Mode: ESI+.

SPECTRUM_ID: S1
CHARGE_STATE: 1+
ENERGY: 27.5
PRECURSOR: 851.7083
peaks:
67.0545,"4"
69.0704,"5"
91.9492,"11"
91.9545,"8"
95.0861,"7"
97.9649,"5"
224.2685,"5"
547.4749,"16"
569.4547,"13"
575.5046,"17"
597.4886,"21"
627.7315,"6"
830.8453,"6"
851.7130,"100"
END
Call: Likely formula C53H96O6 ([M+Na]+, ion C53H96NaO6+). tR 1212 s.
Annotated peaks: 851.7130 = C53H96NaO6+ precursor; 95.0861 = C7H11+; 69.0704 = C5H9+; 67.0545 = C5H7+

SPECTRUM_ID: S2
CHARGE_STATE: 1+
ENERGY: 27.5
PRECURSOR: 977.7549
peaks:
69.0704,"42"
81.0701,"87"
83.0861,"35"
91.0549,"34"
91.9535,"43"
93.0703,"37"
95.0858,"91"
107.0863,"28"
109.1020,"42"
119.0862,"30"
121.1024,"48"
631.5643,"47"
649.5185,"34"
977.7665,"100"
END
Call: Best ion formula, uncertain: C63H102NaO6+. tR 1228 s.
Annotated peaks: 977.7665 = C63H102NaO6+ precursor; 121.1024 = C9H13+; 119.0862 = C9H11+; 109.1020 = C8H13+; 107.0863 = C8H11+; 95.0858 = C7H11+; 93.0703 = C7H9+; 91.0549 = C7H7+; 83.0861 = C6H11+; 81.0701 = C6H9+; 69.0704 = C5H9+

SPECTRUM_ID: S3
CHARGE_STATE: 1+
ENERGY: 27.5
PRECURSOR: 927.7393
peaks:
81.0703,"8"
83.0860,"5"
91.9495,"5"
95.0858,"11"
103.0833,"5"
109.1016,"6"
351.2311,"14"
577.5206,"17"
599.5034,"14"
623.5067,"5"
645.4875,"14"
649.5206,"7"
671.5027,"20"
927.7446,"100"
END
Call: Best ion formula, uncertain: C59H100NaO6+. tR 1230 s.
Annotated peaks: 927.7446 = C59H100NaO6+ precursor; 671.5027 = C43H68NaO4+; 109.1016 = C8H13+; 95.0858 = C7H11+; 83.0860 = C6H11+; 81.0703 = C6H9+

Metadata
Species: Mus musculus
Mass spectrometer: Thermo Q Exactive Orbitrap
Study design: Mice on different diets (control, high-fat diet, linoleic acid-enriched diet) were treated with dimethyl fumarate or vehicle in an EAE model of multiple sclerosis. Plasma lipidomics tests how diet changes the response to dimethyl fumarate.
This injection: material: blood plasma; medium: control diet; treatment: dimethyl fumarate; diet: ctrl; sample source: Plasma
Title: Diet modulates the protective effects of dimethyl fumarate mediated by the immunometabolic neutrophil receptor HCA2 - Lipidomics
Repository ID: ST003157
